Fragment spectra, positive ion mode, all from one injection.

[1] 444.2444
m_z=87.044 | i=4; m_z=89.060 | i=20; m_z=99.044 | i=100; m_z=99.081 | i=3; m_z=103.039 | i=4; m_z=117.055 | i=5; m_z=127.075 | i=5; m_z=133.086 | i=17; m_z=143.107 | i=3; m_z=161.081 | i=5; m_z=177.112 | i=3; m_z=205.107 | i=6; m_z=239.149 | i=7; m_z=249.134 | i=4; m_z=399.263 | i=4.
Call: Ion C18H38NO11+, likely [M+NH4]+ of C18H34O11; structure open. Elutes at 4.6 min.
Peaks: 87.044 = C4H7O2+; 89.060 = C4H9O2+; 99.044 = C5H7O2+; 117.055 = C5H9O3+; 127.075 = C7H11O2+; 161.081 = C7H13O4+; 205.107 = C9H17O5+; 239.149 = C10H23O6+; 249.134 = C11H21O6+ (loss of C7H17NO5)
Ranked candidates for C18H34O11 [M+NH4]+: 0.12 O=C(O)CCOCCOCCOCCOCCOCCOCCOCCC(=O)O; 0.88 something else

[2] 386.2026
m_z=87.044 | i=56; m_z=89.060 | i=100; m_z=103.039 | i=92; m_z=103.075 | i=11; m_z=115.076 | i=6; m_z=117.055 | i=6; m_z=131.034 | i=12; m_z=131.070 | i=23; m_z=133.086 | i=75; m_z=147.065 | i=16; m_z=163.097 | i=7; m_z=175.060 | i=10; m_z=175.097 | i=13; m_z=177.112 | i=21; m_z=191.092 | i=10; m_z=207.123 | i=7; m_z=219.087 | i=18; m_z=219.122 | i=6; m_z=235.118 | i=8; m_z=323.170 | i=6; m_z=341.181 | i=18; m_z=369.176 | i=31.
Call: Ion C15H32NO10+, likely [M+NH4]+ of C15H28O10; structure open. Elutes at 4.1 min.
Peaks: 87.044 = C4H7O2+; 89.060 = C4H9O2+; 103.039 = C4H7O3+; 103.075 = C5H11O2+; 115.076 = C6H11O2+; 117.055 = C5H9O3+; 131.034 = C5H7O4+; 131.070 = C6H11O3+; 147.065 = C6H11O4+; 163.097 = C7H15O4+; 175.060 = C7H11O5+; 175.097 = C8H15O4+; 191.092 = C8H15O5+ (loss of C7H17NO5); 207.123 = C9H19O5+ (loss of C6H13NO5); 235.118 = C10H19O6+ (loss of C5H13NO4); 323.170 = C14H27O8+ (loss of CH5NO2); 341.181 = C14H29O9+ (loss of CH3NO); 369.176 = C15H29O10+ (loss of NH3)

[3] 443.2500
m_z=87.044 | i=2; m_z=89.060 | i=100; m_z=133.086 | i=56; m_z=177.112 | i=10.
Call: Ion C19H39O11+, likely [M+H]+ of C19H38O11; structure open. Likely class: Carboxylic acids and derivatives. Elutes at 4.5 min.
Peaks: 89.060 = C4H9O2+
Ranked candidates for C19H38O11 [M+H]+: 0.17 O=C(O)CCOCCOCCOCCOCCOCCOCCOCCOCCO; 0.14 O=COCCOCCOCCOCCOCCOCCOCCOCCOCCO (in silico); 0.03 COC(=O)COCCOCCOCCOCCOCCOCCOCCOCCO; 0.66 something else

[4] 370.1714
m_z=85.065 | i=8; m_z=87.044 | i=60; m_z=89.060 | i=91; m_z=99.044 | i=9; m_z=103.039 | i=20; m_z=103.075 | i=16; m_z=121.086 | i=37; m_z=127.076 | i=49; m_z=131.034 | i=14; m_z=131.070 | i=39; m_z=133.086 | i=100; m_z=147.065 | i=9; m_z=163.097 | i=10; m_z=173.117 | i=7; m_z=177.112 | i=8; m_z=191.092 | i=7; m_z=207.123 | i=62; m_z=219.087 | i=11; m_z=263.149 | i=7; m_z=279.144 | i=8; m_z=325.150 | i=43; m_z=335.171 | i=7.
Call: Best ion formula, uncertain: C14H28NO10+. Elutes at 4.7 min.
Peaks: 85.065 = C5H9O+; 87.044 = C4H7O2+; 89.060 = C4H9O2+; 99.044 = C5H7O2+; 103.039 = C4H7O3+; 103.075 = C5H11O2+; 121.086 = C5H13O3+; 127.076 = C7H11O2+; 131.034 = C5H7O4+; 131.070 = C6H11O3+; 147.065 = C6H11O4+; 163.097 = C7H15O4+; 173.117 = C9H17O3+ (loss of C5H11NO7); 191.092 = C8H15O5+ (loss of C6H13NO5); 207.123 = C9H19O5+ (loss of C5H9NO5); 219.087 = C9H15O6+ (loss of C5H13NO4); 263.149 = C12H23O6+ (loss of C2H5NO4); 279.144 = C12H23O7+ (loss of C2H5NO3); 325.150 = C13H25O9+ (loss of CH3NO)

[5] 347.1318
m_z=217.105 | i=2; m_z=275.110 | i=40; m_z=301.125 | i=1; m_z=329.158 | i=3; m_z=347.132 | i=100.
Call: Ion C13H24NaO9+, likely [M+Na]+ of C13H24O9; structure open. Likely class: Carboxylic acids and derivatives. Elutes at 3.7 min.
Peaks: 217.105 = C8H18NaO5+ (loss of C5H6O4); 275.110 = C10H20NaO7+ (loss of C3H4O2); 347.132 = precursor
Ranked candidates for C13H24O9 [M+Na]+: 0.06 CC(OCCOCCOCCOCCOCC(=O)O)C(=O)O (in silico); 0.04 COC(=O)COCCOCCOCCOCCOCC(=O)O; 0.90 something else

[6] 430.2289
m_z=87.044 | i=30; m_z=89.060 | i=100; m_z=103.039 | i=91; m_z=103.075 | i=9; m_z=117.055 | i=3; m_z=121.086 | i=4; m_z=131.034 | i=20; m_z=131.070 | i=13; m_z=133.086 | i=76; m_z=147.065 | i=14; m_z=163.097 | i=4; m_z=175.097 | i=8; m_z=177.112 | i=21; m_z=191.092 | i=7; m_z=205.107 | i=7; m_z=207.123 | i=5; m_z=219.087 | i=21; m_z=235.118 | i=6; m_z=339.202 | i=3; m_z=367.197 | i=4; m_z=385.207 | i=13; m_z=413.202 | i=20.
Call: Ion C17H36NO11+, likely [M+NH4]+ of C17H32O11; structure open. Likely class: Carboxylic acids and derivatives. Elutes at 4.4 min.
Peaks: 87.044 = C4H7O2+; 89.060 = C4H9O2+; 103.039 = C4H7O3+; 103.075 = C5H11O2+; 121.086 = C5H13O3+; 131.034 = C5H7O4+; 131.070 = C6H11O3+; 147.065 = C6H11O4+; 163.097 = C7H15O4+; 175.097 = C8H15O4+; 191.092 = C8H15O5+; 205.107 = C9H17O5+; 207.123 = C9H19O5+; 219.087 = C9H15O6+; 235.118 = C10H19O6+ (loss of C7H17NO5); 367.197 = C16H31O9+ (loss of CH5NO2); 385.207 = C16H33O10+ (loss of CH3NO); 413.202 = C17H33O11+ (loss of NH3)

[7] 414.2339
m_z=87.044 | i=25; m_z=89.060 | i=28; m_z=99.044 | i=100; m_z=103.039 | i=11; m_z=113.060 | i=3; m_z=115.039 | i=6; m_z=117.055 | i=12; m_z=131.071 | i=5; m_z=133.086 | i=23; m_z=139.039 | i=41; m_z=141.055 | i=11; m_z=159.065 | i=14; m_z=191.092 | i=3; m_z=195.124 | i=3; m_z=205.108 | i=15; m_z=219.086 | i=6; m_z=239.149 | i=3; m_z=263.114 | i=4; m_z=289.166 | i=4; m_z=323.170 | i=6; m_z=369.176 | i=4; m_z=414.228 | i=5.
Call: Ion C17H36NO10+, likely [M+NH4]+ of C17H32O10; structure open. Elutes at 3.7 min.
Peaks: 87.044 = C4H7O2+; 89.060 = C4H9O2+; 99.044 = C5H7O2+; 103.039 = C4H7O3+; 115.039 = C5H7O3+; 117.055 = C5H9O3+; 131.071 = C6H11O3+; 139.039 = C7H7O3+; 141.055 = C7H9O3+; 159.065 = C7H11O4+; 205.108 = C9H17O5+; 219.086 = C9H15O6+ (loss of C8H21NO4); 323.170 = C14H27O8+ (loss of C3H9NO2)

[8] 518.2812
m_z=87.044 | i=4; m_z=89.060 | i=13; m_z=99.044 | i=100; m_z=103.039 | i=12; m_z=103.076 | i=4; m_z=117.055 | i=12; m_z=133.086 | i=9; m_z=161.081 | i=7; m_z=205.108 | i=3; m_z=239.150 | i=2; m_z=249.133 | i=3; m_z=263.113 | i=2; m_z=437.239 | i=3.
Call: Ion C21H44NO13+, likely [M+NH4]+ of C21H40O13; structure open. Likely class: Carboxylic acids and derivatives. Elutes at 4.5 min.
Peaks: 87.044 = C4H7O2+; 89.060 = C4H9O2+; 99.044 = C5H7O2+; 103.039 = C4H7O3+; 103.076 = C5H11O2+; 117.055 = C5H9O3+; 161.081 = C7H13O4+

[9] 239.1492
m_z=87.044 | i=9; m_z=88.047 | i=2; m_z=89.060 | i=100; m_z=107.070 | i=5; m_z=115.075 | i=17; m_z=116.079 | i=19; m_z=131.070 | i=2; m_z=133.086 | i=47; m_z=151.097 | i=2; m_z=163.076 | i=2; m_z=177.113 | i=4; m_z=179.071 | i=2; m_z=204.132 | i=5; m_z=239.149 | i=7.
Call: C10H22O6, seen as [M+H]+; assigned to pentaethylene glycol, OCCOCCOCCOCCOCCO. Likely class: Organooxygen compounds. Elutes at 3.2 min.
Peaks: 87.044 = C4H7O2+ (loss of C6H16O4); 89.060 = C4H9O2+ from *CCOCCO; 107.070 = C4H11O3+ from *OCCOCCO; 115.075 = C6H11O2+ (loss of C4H12O4); 239.149 = precursor
Ranked candidates for C10H22O6 [M+H]+: 0.98 pentaethylene glycol, OCCOCCOCCOCCOCCO; 0.02 something else

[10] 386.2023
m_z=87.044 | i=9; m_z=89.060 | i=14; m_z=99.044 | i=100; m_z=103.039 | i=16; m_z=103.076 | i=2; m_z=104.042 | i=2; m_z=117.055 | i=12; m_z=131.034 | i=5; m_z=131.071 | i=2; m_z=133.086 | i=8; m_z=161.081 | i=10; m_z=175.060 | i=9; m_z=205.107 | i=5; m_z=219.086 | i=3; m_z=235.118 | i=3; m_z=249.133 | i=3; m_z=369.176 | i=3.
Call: Ion C15H32NO10+, likely [M+NH4]+ of C15H28O10; structure open. Elutes at 3.7 min.
Peaks: 87.044 = C4H7O2+; 89.060 = C4H9O2+; 99.044 = C5H7O2+; 103.039 = C4H7O3+; 117.055 = C5H9O3+; 131.034 = C5H7O4+; 161.081 = C7H13O4+; 175.060 = C7H11O5+; 205.107 = C9H17O5+ (loss of C6H15NO5)

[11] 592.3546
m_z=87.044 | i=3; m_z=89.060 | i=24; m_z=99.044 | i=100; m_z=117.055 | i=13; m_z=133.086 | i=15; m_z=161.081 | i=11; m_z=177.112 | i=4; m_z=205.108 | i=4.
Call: Ion C25H54NO14+, likely [M+NH4]+ of C25H50O14; structure open. Likely class: Carboxylic acids and derivatives. Elutes at 4.7 min.
Peaks: 89.060 = C4H9O2+; 99.044 = C5H7O2+; 117.055 = C5H9O3+; 161.081 = C7H13O4+
Ranked candidates for C25H50O14 [M+NH4]+: 0.09 O=C(O)CCOCCOCCOCCOCCOCCOCCOCCOCCOCCOCCOCCO; 0.04 COC(=O)COCCOCCOCCOCCOCCOCCOCCOCCOCCOCCOCCO; 0.03 O=C(CCOCCOCCOCCOCCOCCOCCO)OCCOCCOCCOCCOCCO (in silico); 0.84 something else

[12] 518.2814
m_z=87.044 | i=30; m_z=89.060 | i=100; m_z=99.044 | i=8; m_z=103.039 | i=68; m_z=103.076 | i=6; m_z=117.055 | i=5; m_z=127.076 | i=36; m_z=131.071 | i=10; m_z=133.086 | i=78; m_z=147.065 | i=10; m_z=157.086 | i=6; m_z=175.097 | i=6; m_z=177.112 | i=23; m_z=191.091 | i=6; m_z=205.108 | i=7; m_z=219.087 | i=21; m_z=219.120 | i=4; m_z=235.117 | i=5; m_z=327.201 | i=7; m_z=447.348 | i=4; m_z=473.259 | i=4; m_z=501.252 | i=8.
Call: Ion C21H44NO13+, likely [M+NH4]+ of C21H40O13; structure open. Elutes at 4.8 min.
Peaks: 87.044 = C4H7O2+; 89.060 = C4H9O2+; 99.044 = C5H7O2+; 103.039 = C4H7O3+; 103.076 = C5H11O2+; 117.055 = C5H9O3+; 127.076 = C7H11O2+; 131.071 = C6H11O3+; 147.065 = C6H11O4+; 157.086 = C8H13O3+; 175.097 = C8H15O4+; 191.091 = C8H15O5+; 205.108 = C9H17O5+; 219.087 = C9H15O6+; 235.117 = C10H19O6+; 327.201 = C14H31O8+ (loss of C7H13NO5); 473.259 = C20H41O12+ (loss of CH3NO)

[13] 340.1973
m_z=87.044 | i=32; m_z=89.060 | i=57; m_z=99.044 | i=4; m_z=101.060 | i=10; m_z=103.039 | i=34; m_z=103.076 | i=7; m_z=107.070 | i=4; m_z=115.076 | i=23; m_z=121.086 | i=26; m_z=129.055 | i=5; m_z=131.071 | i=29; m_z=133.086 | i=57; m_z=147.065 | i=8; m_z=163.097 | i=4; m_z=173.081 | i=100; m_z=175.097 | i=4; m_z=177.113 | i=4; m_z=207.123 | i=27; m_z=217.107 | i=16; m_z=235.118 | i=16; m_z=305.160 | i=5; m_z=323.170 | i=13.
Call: Ion C14H30NO8+, likely [M+NH4]+ of C14H26O8; structure open. Elutes at 4.2 min.
Peaks: 87.044 = C4H7O2+; 89.060 = C4H9O2+; 101.060 = C5H9O2+; 103.039 = C4H7O3+; 103.076 = C5H11O2+; 115.076 = C6H11O2+; 121.086 = C5H13O3+; 129.055 = C6H9O3+; 131.071 = C6H11O3+; 147.065 = C6H11O4+ (loss of C8H19NO4); 173.081 = C8H13O4+ (loss of C6H17NO4); 207.123 = C9H19O5+ (loss of C5H11NO3); 235.118 = C10H19O6+ (loss of C4H11NO2); 305.160 = C14H25O7+ (loss of H2O + NH3); 323.170 = C14H27O8+ (loss of NH3)

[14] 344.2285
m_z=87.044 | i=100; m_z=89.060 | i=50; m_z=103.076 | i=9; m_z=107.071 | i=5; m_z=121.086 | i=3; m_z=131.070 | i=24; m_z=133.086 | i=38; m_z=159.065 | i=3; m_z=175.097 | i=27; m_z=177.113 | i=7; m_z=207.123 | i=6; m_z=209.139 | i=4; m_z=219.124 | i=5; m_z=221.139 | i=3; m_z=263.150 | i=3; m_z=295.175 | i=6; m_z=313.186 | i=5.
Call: Ion C14H34NO8+, likely [M+NH4]+ of C14H30O8; structure open. Likely class: Organooxygen compounds. Elutes at 4.0 min.
Peaks: 87.044 = C4H7O2+; 89.060 = C4H9O2+; 103.076 = C5H11O2+; 107.071 = C4H11O3+; 131.070 = C6H11O3+; 175.097 = C8H15O4+ (loss of C6H19NO4); 295.175 = C13H27O7+ (loss of CH7NO); 313.186 = C13H29O8+ (loss of CH5N)
Ranked candidates for C14H30O8 [M+NH4]+: 0.18 heptaethylene glycol, OCCOCCOCCOCCOCCOCCOCCO; 0.10 COC(COCCOCCOCCOCCOCCO)OC (in silico); 0.72 something else

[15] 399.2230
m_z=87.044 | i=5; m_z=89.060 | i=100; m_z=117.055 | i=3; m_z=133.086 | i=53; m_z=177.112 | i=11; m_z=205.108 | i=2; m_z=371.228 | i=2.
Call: Ion C17H35O10+, likely [M+H]+ of C17H34O10; structure open. Elutes at 4.3 min.
Peaks: 87.044 = C4H7O2+; 89.060 = C4H9O2+
Ranked candidates for C17H34O10 [M+H]+: 0.18 O=COCCOCCOCCOCCOCCOCCOCCOCCO (in silico); 0.09 O=C(O)CCOCCOCCOCCOCCOCCOCCOCCO; 0.73 something else

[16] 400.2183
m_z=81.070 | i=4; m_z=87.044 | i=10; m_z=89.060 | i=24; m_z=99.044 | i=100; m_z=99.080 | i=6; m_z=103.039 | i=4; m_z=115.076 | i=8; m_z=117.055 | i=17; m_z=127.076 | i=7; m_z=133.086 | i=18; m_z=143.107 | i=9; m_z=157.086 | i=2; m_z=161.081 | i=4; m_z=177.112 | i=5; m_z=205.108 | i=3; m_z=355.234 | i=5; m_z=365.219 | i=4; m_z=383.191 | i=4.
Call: Ion C16H34NO10+, likely [M+NH4]+ of C16H30O10; structure open. Elutes at 4.5 min.
Peaks: 87.044 = C4H7O2+; 89.060 = C4H9O2+; 99.044 = C5H7O2+; 99.080 = C6H11O+; 115.076 = C6H11O2+; 117.055 = C5H9O3+; 127.076 = C7H11O2+; 143.107 = C8H15O2+; 161.081 = C7H13O4+
Ranked candidates for C16H30O10 [M+NH4]+: 0.14 O=C(O)CCOCCOCCOCCOCCOCCOCCC(=O)O; 0.86 something else

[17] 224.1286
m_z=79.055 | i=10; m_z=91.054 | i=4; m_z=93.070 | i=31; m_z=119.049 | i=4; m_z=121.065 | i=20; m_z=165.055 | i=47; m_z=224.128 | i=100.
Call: The ion is C12H18NO3+. Elutes at 0.6 min.
Peaks: 79.055 = C6H7+ (loss of C6H11NO3); 91.054 = C7H7+ (loss of C5H11NO3); 93.070 = C7H9+ (loss of C5H9NO3); 119.049 = C8H7O+ (loss of C4H11NO2); 121.065 = C8H9O+ (loss of C4H9NO2); 165.055 = C9H9O3+ (loss of C3H9N); 224.128 = precursor
Ranked candidates for C12H18NO3 [M]+: 0.10 tyrosine betaine, C[N+](C)(C)C(Cc1ccc(O)cc1)C(=O)O; 0.05 C[N+](C)(C)CC(OC(=O)O)c1ccccc1 (in silico); 0.85 something else

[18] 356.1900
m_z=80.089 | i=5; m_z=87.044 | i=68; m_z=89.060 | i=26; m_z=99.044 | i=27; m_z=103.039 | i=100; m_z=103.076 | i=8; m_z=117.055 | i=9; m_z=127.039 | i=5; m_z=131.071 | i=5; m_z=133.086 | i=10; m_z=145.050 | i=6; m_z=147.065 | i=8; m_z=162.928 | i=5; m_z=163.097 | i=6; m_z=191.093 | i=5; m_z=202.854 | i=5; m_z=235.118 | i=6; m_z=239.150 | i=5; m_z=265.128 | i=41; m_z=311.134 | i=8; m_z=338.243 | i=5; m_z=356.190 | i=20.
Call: Ion C14H30NO9+, likely [M+NH4]+ of C14H26O9; structure open. Elutes at 3.1 min.
Peaks: 87.044 = C4H7O2+; 89.060 = C4H9O2+; 99.044 = C5H7O2+; 103.039 = C4H7O3+; 103.076 = C5H11O2+; 117.055 = C5H9O3+; 127.039 = C6H7O3+; 131.071 = C6H11O3+; 145.050 = C6H9O4+; 147.065 = C6H11O4+; 163.097 = C7H15O4+ (loss of C7H15NO5); 235.118 = C10H19O6+ (loss of C4H11NO3); 239.150 = C10H23O6+ (loss of C4H7NO3); 265.128 = C11H21O7+ (loss of C3H9NO2); 311.134 = C12H23O9+ (loss of C2H7N); 356.190 = precursor
Ranked candidates for C14H26O9 [M+NH4]+: 0.12 CCOC(=O)COCCOCCOCCOCCOCC(=O)O; 0.06 COC(=O)CCOCCOCCOCCOCCOCC(=O)O; 0.82 something else

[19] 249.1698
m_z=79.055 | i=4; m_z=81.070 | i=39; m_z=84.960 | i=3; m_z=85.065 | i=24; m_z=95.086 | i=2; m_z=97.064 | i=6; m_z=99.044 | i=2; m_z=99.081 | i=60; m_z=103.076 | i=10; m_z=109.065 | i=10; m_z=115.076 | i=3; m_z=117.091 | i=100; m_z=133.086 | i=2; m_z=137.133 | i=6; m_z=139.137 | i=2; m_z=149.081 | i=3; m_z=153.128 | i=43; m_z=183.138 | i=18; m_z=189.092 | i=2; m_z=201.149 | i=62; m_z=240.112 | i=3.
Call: Ion C12H25O5+, likely [M+H]+ of C12H24O5; structure open. Elutes at 4.6 min.
Peaks: 81.070 = C6H9+ (loss of C6H16O5); 85.065 = C5H9O+ (loss of C7H16O4); 97.064 = C6H9O+ (loss of C6H16O4); 99.081 = C6H11O+ (loss of C6H14O4); 103.076 = C5H11O2+ (loss of C7H14O3); 109.065 = C7H9O+ (loss of C5H16O4); 117.091 = C6H13O2+ (loss of C6H12O3); 137.133 = C10H17+ (loss of C2H8O5); 153.128 = C10H17O+ (loss of C2H8O4); 183.138 = C11H19O2+ (loss of CH6O3); 201.149 = C11H21O3+ (loss of CH4O2)

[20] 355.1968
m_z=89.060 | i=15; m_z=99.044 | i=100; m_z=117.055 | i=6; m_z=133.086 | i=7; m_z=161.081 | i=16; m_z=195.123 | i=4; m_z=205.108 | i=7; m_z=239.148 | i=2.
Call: The ion is C15H31O9+. Likely class: Carboxylic acids and derivatives. Elutes at 3.6 min.
Peaks: 89.060 = C4H9O2+; 99.044 = C5H7O2+; 117.055 = C5H9O3+; 161.081 = C7H13O4+ (loss of C8H18O5); 205.108 = C9H17O5+ (loss of C6H14O4)

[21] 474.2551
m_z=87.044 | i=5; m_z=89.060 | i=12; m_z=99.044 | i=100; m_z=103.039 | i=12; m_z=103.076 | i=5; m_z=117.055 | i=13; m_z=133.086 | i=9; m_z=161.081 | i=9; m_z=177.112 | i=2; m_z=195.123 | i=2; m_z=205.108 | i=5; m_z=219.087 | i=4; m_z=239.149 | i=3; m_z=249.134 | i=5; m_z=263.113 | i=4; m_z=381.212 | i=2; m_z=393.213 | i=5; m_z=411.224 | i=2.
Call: Ion C19H40NO12+, likely [M+NH4]+ of C19H36O12; structure open. Elutes at 4.2 min.
Peaks: 87.044 = C4H7O2+; 89.060 = C4H9O2+; 99.044 = C5H7O2+; 103.039 = C4H7O3+; 103.076 = C5H11O2+; 117.055 = C5H9O3+; 161.081 = C7H13O4+; 205.108 = C9H17O5+; 249.134 = C11H21O6+; 393.213 = C18H33O9+ (loss of CH7NO3)

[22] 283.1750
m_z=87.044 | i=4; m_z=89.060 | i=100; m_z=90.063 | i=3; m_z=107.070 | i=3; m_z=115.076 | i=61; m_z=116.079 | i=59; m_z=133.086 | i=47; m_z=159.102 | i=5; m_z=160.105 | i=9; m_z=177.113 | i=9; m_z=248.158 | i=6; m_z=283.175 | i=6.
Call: The ion is C12H27O7+. Elutes at 3.6 min.
Peaks: 87.044 = C4H7O2+ (loss of C8H20O5); 89.060 = C4H9O2+ (loss of C8H18O5); 115.076 = C6H11O2+ (loss of C6H16O5); 283.175 = precursor

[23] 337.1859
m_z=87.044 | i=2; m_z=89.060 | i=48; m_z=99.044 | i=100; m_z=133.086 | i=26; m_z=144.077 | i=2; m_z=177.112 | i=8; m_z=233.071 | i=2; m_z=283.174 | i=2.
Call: Ion C15H29O8+, likely [M+H]+ of C15H28O8; structure open. Elutes at 4.7 min.
Peaks: 89.060 = C4H9O2+; 99.044 = C5H7O2+
Ranked candidates for C15H28O8 [M+H]+: 0.37 C=CC(=O)OCCOCCOCCOCCOCCOCCO; 0.63 something else

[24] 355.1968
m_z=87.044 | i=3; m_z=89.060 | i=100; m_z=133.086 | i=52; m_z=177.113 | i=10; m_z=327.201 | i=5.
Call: The ion is C15H31O9+. This ion alone may not settle the call. Elutes at 4.0 min.
Peaks: 89.060 = C4H9O2+; 327.201 = C14H31O8+ (loss of CO)

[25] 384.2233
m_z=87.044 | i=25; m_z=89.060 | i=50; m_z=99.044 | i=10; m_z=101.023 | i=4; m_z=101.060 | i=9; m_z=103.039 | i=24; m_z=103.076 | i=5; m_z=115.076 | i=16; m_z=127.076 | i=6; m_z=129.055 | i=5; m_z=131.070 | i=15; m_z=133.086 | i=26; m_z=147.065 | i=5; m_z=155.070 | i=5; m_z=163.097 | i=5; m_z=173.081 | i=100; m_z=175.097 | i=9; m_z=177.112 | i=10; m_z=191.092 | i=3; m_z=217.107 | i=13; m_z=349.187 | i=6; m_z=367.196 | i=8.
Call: Ion C16H34NO9+, likely [M+NH4]+ of C16H30O9; structure open. Elutes at 4.5 min.
Peaks: 87.044 = C4H7O2+; 89.060 = C4H9O2+; 99.044 = C5H7O2+; 101.060 = C5H9O2+; 103.039 = C4H7O3+; 103.076 = C5H11O2+; 115.076 = C6H11O2+; 127.076 = C7H11O2+; 129.055 = C6H9O3+; 131.070 = C6H11O3+; 147.065 = C6H11O4+; 155.070 = C8H11O3+; 163.097 = C7H15O4+; 173.081 = C8H13O4+; 175.097 = C8H15O4+; 349.187 = C16H29O8+ (loss of H2O + NH3); 367.196 = C16H31O9+ (loss of NH3)

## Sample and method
Source given for the study: environmental samples
Instrument: Q Exactive
Study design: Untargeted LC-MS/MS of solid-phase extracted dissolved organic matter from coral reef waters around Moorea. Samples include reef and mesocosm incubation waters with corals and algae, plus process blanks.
Setting: coral reef, Moorea
Material: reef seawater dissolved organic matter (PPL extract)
Extract: solid-phase extraction (PPL)
Project: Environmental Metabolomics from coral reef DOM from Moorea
